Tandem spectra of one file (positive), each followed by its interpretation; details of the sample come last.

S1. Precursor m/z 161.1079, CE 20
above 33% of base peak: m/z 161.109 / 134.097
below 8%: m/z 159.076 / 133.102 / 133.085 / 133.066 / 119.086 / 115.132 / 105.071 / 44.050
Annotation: Composition C10H13N2+; not identified further.
Fragment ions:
m/z 161.109 C10H13N2+ precursor
m/z 134.097 C9H12N+ loss of HCN
m/z 105.071 C8H9+ loss of C2H4N2
m/z 44.050 C2H6N+

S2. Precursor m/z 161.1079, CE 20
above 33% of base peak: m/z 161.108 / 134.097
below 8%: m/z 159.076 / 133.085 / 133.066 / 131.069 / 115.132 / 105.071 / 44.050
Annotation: Composition C10H13N2+; not identified further.
Fragment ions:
m/z 161.108 C10H13N2+ precursor
m/z 134.097 C9H12N+ loss of HCN
m/z 105.071 C8H9+ loss of C2H4N2
m/z 44.050 C2H6N+

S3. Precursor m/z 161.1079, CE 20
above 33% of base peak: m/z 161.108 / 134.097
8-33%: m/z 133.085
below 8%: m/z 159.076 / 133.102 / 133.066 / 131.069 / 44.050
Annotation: Composition C10H13N2+; not identified further.
Fragment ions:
m/z 161.108 C10H13N2+ precursor
m/z 134.097 C9H12N+ loss of HCN
m/z 44.050 C2H6N+

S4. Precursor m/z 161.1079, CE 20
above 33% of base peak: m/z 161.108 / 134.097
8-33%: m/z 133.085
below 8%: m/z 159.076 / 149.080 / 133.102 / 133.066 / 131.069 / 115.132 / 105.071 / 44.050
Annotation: Composition C10H13N2+; not identified further.
Fragment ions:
m/z 161.108 C10H13N2+ precursor
m/z 134.097 C9H12N+ loss of HCN
m/z 44.050 C2H6N+

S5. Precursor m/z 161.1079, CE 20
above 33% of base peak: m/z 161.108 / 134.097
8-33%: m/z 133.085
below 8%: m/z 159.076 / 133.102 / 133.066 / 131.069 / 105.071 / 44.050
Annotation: Composition C10H13N2+; not identified further.
Fragment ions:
m/z 161.108 C10H13N2+ precursor
m/z 134.097 C9H12N+ loss of HCN
m/z 105.071 C8H9+ loss of C2H4N2
m/z 44.050 C2H6N+

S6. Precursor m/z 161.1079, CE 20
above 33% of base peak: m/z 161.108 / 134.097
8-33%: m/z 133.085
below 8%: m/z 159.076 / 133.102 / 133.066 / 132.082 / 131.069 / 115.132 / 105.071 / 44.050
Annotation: Composition C10H13N2+; not identified further.
Fragment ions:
m/z 161.108 C10H13N2+ precursor
m/z 134.097 C9H12N+ loss of HCN
m/z 105.071 C8H9+ loss of C2H4N2
m/z 44.050 C2H6N+

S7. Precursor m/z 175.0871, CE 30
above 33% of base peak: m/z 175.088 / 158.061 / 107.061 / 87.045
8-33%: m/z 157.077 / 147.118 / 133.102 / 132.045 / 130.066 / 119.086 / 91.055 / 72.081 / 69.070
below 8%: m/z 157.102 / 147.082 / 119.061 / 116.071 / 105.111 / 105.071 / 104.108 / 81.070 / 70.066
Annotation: Composition C10H11N2O+; not identified further.
Fragment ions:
m/z 175.088 C10H11N2O+ precursor
m/z 158.061 C10H8NO+ loss of NH3
m/z 157.077 C10H9N2+ loss of H2O
m/z 132.045 C8H6NO+ loss of C2H5N
m/z 130.066 C9H8N+ loss of CH3NO
m/z 119.086 C9H11+ loss of CN2O
m/z 119.061 C7H7N2+ loss of C3H4O
m/z 107.061 C6H7N2+ loss of C4H4O
m/z 105.071 C8H9+ loss of C2H2N2O
m/z 91.055 C7H7+ loss of C3H4N2O
m/z 81.070 C6H9+ loss of C4H2N2O
m/z 70.066 C4H8N+

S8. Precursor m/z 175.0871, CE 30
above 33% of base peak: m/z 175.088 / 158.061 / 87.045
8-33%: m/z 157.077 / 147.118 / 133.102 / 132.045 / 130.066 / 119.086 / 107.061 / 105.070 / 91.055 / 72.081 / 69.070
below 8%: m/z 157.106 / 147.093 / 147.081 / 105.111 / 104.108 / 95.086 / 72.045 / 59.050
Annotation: Composition C10H11N2O+; not identified further.
Fragment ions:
m/z 175.088 C10H11N2O+ precursor
m/z 158.061 C10H8NO+ loss of NH3
m/z 157.077 C10H9N2+ loss of H2O
m/z 147.093 C9H11N2+ loss of CO
m/z 132.045 C8H6NO+ loss of C2H5N
m/z 130.066 C9H8N+ loss of CH3NO
m/z 119.086 C9H11+ loss of CN2O
m/z 107.061 C6H7N2+ loss of C4H4O
m/z 105.070 C8H9+ loss of C2H2N2O
m/z 91.055 C7H7+ loss of C3H4N2O
m/z 72.045 C3H6NO+
m/z 59.050 C3H7O+

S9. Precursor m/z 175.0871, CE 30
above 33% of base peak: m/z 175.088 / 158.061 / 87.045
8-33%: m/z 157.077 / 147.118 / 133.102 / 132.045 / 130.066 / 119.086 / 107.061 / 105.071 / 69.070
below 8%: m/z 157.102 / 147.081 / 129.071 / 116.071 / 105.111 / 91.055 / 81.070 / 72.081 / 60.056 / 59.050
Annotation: Composition C10H11N2O+; not identified further.
Fragment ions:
m/z 175.088 C10H11N2O+ precursor
m/z 158.061 C10H8NO+ loss of NH3
m/z 157.077 C10H9N2+ loss of H2O
m/z 132.045 C8H6NO+ loss of C2H5N
m/z 130.066 C9H8N+ loss of CH3NO
m/z 119.086 C9H11+ loss of CN2O
m/z 107.061 C6H7N2+ loss of C4H4O
m/z 105.071 C8H9+ loss of C2H2N2O
m/z 91.055 C7H7+ loss of C3H4N2O
m/z 81.070 C6H9+ loss of C4H2N2O
m/z 59.050 C3H7O+

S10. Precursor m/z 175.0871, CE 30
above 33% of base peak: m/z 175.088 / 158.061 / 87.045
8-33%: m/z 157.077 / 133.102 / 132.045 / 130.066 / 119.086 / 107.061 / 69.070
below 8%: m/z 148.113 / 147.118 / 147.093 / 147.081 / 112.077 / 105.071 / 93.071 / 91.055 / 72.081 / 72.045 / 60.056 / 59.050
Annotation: Composition C10H11N2O+; not identified further.
Fragment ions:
m/z 175.088 C10H11N2O+ precursor
m/z 158.061 C10H8NO+ loss of NH3
m/z 157.077 C10H9N2+ loss of H2O
m/z 147.093 C9H11N2+ loss of CO
m/z 132.045 C8H6NO+ loss of C2H5N
m/z 130.066 C9H8N+ loss of CH3NO
m/z 119.086 C9H11+ loss of CN2O
m/z 107.061 C6H7N2+ loss of C4H4O
m/z 105.071 C8H9+ loss of C2H2N2O
m/z 93.071 C7H9+ loss of C3H2N2O
m/z 91.055 C7H7+ loss of C3H4N2O
m/z 72.045 C3H6NO+
m/z 59.050 C3H7O+

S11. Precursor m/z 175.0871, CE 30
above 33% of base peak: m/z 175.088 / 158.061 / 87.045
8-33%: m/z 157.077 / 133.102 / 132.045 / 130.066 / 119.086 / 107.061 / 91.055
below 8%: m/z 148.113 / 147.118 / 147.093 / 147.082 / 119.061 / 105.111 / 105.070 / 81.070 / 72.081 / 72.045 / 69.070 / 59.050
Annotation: Composition C10H11N2O+; not identified further.
Fragment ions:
m/z 175.088 C10H11N2O+ precursor
m/z 158.061 C10H8NO+ loss of NH3
m/z 157.077 C10H9N2+ loss of H2O
m/z 147.093 C9H11N2+ loss of CO
m/z 132.045 C8H6NO+ loss of C2H5N
m/z 130.066 C9H8N+ loss of CH3NO
m/z 119.086 C9H11+ loss of CN2O
m/z 119.061 C7H7N2+ loss of C3H4O
m/z 107.061 C6H7N2+ loss of C4H4O
m/z 105.070 C8H9+ loss of C2H2N2O
m/z 91.055 C7H7+ loss of C3H4N2O
m/z 81.070 C6H9+ loss of C4H2N2O
m/z 72.045 C3H6NO+
m/z 59.050 C3H7O+

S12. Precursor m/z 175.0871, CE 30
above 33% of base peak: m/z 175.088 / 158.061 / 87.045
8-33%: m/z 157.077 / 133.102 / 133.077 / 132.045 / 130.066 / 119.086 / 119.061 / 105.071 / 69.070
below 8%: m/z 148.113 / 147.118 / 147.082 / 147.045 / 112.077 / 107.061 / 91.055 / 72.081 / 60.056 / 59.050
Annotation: Composition C10H11N2O+; not identified further.
Fragment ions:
m/z 175.088 C10H11N2O+ precursor
m/z 158.061 C10H8NO+ loss of NH3
m/z 157.077 C10H9N2+ loss of H2O
m/z 133.077 C8H9N2+ loss of C2H2O
m/z 132.045 C8H6NO+ loss of C2H5N
m/z 130.066 C9H8N+ loss of CH3NO
m/z 119.086 C9H11+ loss of CN2O
m/z 119.061 C7H7N2+ loss of C3H4O
m/z 107.061 C6H7N2+ loss of C4H4O
m/z 105.071 C8H9+ loss of C2H2N2O
m/z 91.055 C7H7+ loss of C3H4N2O
m/z 59.050 C3H7O+

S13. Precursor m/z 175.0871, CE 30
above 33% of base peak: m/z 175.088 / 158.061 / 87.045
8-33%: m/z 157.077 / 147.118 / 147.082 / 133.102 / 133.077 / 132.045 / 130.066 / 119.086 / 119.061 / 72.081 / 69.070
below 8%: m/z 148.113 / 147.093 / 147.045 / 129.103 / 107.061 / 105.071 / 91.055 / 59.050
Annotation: Composition C10H11N2O+; not identified further.
Fragment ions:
m/z 175.088 C10H11N2O+ precursor
m/z 158.061 C10H8NO+ loss of NH3
m/z 157.077 C10H9N2+ loss of H2O
m/z 147.093 C9H11N2+ loss of CO
m/z 133.077 C8H9N2+ loss of C2H2O
m/z 132.045 C8H6NO+ loss of C2H5N
m/z 130.066 C9H8N+ loss of CH3NO
m/z 119.086 C9H11+ loss of CN2O
m/z 119.061 C7H7N2+ loss of C3H4O
m/z 107.061 C6H7N2+ loss of C4H4O
m/z 105.071 C8H9+ loss of C2H2N2O
m/z 91.055 C7H7+ loss of C3H4N2O
m/z 59.050 C3H7O+

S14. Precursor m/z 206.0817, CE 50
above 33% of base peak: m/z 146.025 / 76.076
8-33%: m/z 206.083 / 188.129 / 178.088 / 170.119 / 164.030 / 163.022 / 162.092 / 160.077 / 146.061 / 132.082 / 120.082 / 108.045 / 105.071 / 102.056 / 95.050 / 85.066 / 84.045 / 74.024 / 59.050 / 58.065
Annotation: Composition C11H12NO3+; not identified further.
Fragment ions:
m/z 206.083 C11H12NO3+ precursor
m/z 178.088 C10H12NO2+ loss of CO
m/z 162.092 C10H12NO+ loss of CO2
m/z 160.077 C10H10NO+ loss of CH2O2
m/z 146.061 C9H8NO+ loss of C2H4O2
m/z 132.082 C9H10N+ loss of C2H2O3
m/z 120.082 C8H10N+ loss of C3H2O3
m/z 108.045 C6H6NO+ loss of C5H6O2
m/z 105.071 C8H9+
m/z 102.056 C4H8NO2+
m/z 95.050 C6H7O+
m/z 85.066 C5H9O+
m/z 84.045 C4H6NO+
m/z 74.024 C2H4NO2+
m/z 59.050 C3H7O+
m/z 58.065 C3H8N+

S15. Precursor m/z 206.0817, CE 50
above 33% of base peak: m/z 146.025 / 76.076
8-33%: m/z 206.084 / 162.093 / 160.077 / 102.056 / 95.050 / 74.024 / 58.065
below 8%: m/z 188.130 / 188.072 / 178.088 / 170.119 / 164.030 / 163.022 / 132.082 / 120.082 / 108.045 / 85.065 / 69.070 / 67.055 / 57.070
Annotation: Composition C11H12NO3+; not identified further.
Fragment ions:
m/z 206.084 C11H12NO3+ precursor
m/z 188.072 C11H10NO2+ loss of H2O
m/z 178.088 C10H12NO2+ loss of CO
m/z 162.093 C10H12NO+ loss of CO2
m/z 160.077 C10H10NO+ loss of CH2O2
m/z 132.082 C9H10N+ loss of C2H2O3
m/z 120.082 C8H10N+ loss of C3H2O3
m/z 108.045 C6H6NO+ loss of C5H6O2
m/z 102.056 C4H8NO2+
m/z 95.050 C6H7O+
m/z 85.065 C5H9O+
m/z 74.024 C2H4NO2+
m/z 69.070 C5H9+
m/z 67.055 C5H7+
m/z 58.065 C3H8N+

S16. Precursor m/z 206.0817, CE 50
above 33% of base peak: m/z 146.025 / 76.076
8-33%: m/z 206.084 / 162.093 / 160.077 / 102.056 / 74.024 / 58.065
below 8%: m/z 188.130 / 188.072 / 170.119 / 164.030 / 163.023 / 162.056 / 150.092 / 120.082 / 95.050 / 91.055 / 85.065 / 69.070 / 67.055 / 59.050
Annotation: Composition C11H12NO3+; not identified further.
Fragment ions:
m/z 206.084 C11H12NO3+ precursor
m/z 188.072 C11H10NO2+ loss of H2O
m/z 162.093 C10H12NO+ loss of CO2
m/z 162.056 C9H8NO2+ loss of C2H4O
m/z 160.077 C10H10NO+ loss of CH2O2
m/z 150.092 C9H12NO+ loss of C2O2
m/z 120.082 C8H10N+ loss of C3H2O3
m/z 102.056 C4H8NO2+
m/z 95.050 C6H7O+
m/z 91.055 C7H7+
m/z 85.065 C5H9O+
m/z 74.024 C2H4NO2+
m/z 69.070 C5H9+
m/z 67.055 C5H7+
m/z 59.050 C3H7O+
m/z 58.065 C3H8N+

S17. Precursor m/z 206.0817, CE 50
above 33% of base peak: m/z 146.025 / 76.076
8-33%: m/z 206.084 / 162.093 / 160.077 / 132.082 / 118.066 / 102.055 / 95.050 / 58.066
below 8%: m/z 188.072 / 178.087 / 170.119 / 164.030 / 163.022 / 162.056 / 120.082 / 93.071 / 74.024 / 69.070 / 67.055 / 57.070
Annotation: Composition C11H12NO3+; not identified further.
Fragment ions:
m/z 206.084 C11H12NO3+ precursor
m/z 188.072 C11H10NO2+ loss of H2O
m/z 178.087 C10H12NO2+ loss of CO
m/z 162.093 C10H12NO+ loss of CO2
m/z 162.056 C9H8NO2+ loss of C2H4O
m/z 160.077 C10H10NO+ loss of CH2O2
m/z 132.082 C9H10N+ loss of C2H2O3
m/z 120.082 C8H10N+ loss of C3H2O3
m/z 118.066 C8H8N+ loss of C3H4O3
m/z 102.055 C4H8NO2+
m/z 95.050 C6H7O+
m/z 93.071 C7H9+
m/z 74.024 C2H4NO2+
m/z 69.070 C5H9+
m/z 67.055 C5H7+
m/z 58.066 C3H8N+

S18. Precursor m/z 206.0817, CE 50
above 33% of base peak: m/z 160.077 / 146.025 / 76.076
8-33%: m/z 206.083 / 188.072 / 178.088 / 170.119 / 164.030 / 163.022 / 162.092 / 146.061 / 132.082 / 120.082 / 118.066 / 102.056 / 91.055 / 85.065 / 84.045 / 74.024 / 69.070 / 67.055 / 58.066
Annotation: Composition C11H12NO3+; not identified further.
Fragment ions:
m/z 206.083 C11H12NO3+ precursor
m/z 188.072 C11H10NO2+ loss of H2O
m/z 178.088 C10H12NO2+ loss of CO
m/z 162.092 C10H12NO+ loss of CO2
m/z 160.077 C10H10NO+ loss of CH2O2
m/z 146.061 C9H8NO+ loss of C2H4O2
m/z 132.082 C9H10N+ loss of C2H2O3
m/z 120.082 C8H10N+ loss of C3H2O3
m/z 118.066 C8H8N+ loss of C3H4O3
m/z 102.056 C4H8NO2+
m/z 91.055 C7H7+
m/z 85.065 C5H9O+
m/z 84.045 C4H6NO+
m/z 74.024 C2H4NO2+
m/z 69.070 C5H9+
m/z 67.055 C5H7+
m/z 58.066 C3H8N+

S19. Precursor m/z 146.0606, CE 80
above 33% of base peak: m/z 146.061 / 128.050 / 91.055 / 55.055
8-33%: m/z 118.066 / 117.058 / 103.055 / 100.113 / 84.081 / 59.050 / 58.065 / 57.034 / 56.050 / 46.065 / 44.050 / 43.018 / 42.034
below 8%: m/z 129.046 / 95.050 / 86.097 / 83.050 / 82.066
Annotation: Composition C9H8NO+; not identified further.
Fragment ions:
m/z 146.061 C9H8NO+ precursor
m/z 128.050 C9H6N+ loss of H2O
m/z 118.066 C8H8N+ loss of CO
m/z 117.058 C8H7N+•
m/z 103.055 C8H7+ loss of HNCO
m/z 91.055 C7H7+ loss of C2HNO
m/z 57.034 C3H5O+ loss of C6H3N
m/z 43.018 C2H3O+
m/z 42.034 C2H4N+

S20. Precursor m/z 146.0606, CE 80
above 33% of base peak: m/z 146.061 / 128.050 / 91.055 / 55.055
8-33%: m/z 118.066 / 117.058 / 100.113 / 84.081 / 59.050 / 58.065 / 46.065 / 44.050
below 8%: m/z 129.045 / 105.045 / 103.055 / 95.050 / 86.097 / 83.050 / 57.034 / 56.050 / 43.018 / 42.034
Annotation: Composition C9H8NO+; not identified further.
Fragment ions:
m/z 146.061 C9H8NO+ precursor
m/z 128.050 C9H6N+ loss of H2O
m/z 118.066 C8H8N+ loss of CO
m/z 117.058 C8H7N+•
m/z 103.055 C8H7+ loss of HNCO
m/z 91.055 C7H7+ loss of C2HNO
m/z 57.034 C3H5O+ loss of C6H3N
m/z 43.018 C2H3O+
m/z 42.034 C2H4N+

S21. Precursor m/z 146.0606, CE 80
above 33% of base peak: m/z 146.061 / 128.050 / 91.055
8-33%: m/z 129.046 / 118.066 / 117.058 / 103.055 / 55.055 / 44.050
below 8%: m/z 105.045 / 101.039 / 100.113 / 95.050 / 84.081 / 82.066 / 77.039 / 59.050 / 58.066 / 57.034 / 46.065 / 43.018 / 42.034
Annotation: Ion formula probably C9H8NO+.
Fragment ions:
m/z 146.061 C9H8NO+ precursor
m/z 128.050 C9H6N+ loss of H2O
m/z 118.066 C8H8N+ loss of CO
m/z 117.058 C8H7N+•
m/z 103.055 C8H7+ loss of HNCO
m/z 91.055 C7H7+ loss of C2HNO
m/z 77.039 C6H5+ loss of C3H3NO
m/z 42.034 C2H4N+

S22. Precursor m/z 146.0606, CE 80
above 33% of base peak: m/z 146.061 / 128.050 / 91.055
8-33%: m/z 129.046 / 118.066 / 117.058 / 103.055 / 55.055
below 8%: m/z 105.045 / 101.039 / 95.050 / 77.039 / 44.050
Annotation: Composition C9H8NO+; not identified further. Class: Isoquinolines and derivatives.
Fragment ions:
m/z 146.061 C9H8NO+ precursor
m/z 128.050 C9H6N+ loss of H2O
m/z 118.066 C8H8N+ loss of CO
m/z 117.058 C8H7N+•
m/z 103.055 C8H7+ loss of HNCO
m/z 91.055 C7H7+ loss of C2HNO
m/z 77.039 C6H5+ loss of C3H3NO

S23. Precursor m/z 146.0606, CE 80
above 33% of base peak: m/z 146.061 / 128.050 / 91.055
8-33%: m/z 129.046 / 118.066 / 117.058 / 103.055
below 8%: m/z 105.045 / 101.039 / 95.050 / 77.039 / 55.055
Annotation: Composition C9H8NO+; not identified further. Class: Isoquinolines and derivatives.
Fragment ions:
m/z 146.061 C9H8NO+ precursor
m/z 128.050 C9H6N+ loss of H2O
m/z 118.066 C8H8N+ loss of CO
m/z 117.058 C8H7N+•
m/z 103.055 C8H7+ loss of HNCO
m/z 91.055 C7H7+ loss of C2HNO
m/z 77.039 C6H5+ loss of C3H3NO

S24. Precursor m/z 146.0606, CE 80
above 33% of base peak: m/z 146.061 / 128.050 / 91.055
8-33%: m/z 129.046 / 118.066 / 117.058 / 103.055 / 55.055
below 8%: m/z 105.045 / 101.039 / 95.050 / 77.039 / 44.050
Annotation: Composition C9H8NO+; not identified further. Class: Isoquinolines and derivatives.
Fragment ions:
m/z 146.061 C9H8NO+ precursor
m/z 128.050 C9H6N+ loss of H2O
m/z 118.066 C8H8N+ loss of CO
m/z 117.058 C8H7N+•
m/z 103.055 C8H7+ loss of HNCO
m/z 91.055 C7H7+ loss of C2HNO
m/z 77.039 C6H5+ loss of C3H3NO

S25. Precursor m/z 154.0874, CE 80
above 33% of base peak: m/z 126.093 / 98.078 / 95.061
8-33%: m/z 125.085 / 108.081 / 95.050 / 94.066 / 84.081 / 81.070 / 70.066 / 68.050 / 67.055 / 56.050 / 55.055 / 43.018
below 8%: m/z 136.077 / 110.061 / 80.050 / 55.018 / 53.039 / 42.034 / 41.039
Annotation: Composition C8H12NO2+; not identified further.
Fragment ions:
m/z 136.077 C8H10NO+ loss of H2O
m/z 126.093 C7H12NO+ loss of CO
m/z 110.061 C6H8NO+ loss of C2H4O
m/z 108.081 C7H10N+ loss of CH2O2
m/z 95.050 C6H7O+ loss of C2H5NO
m/z 94.066 C6H8N+ loss of C2H4O2
m/z 84.081 C5H10N+ loss of C3H2O2
m/z 81.070 C6H9+ loss of C2H3NO2
m/z 80.050 C5H6N+ loss of C3H6O2
m/z 70.066 C4H8N+ loss of C4H4O2
m/z 68.050 C4H6N+ loss of C4H6O2
m/z 67.055 C5H7+ loss of C3H5NO2
m/z 56.050 C3H6N+ loss of C5H6O2
m/z 55.055 C4H7+ loss of C4H5NO2
m/z 55.018 C3H3O+ loss of C5H9NO
m/z 53.039 C4H5+
m/z 43.018 C2H3O+
m/z 42.034 C2H4N+
m/z 41.039 C3H5+

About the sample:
Instrument: Thermo Orbitrap Exploris 480
Clinical group: ME/CFS patient
Material: feces
Extract: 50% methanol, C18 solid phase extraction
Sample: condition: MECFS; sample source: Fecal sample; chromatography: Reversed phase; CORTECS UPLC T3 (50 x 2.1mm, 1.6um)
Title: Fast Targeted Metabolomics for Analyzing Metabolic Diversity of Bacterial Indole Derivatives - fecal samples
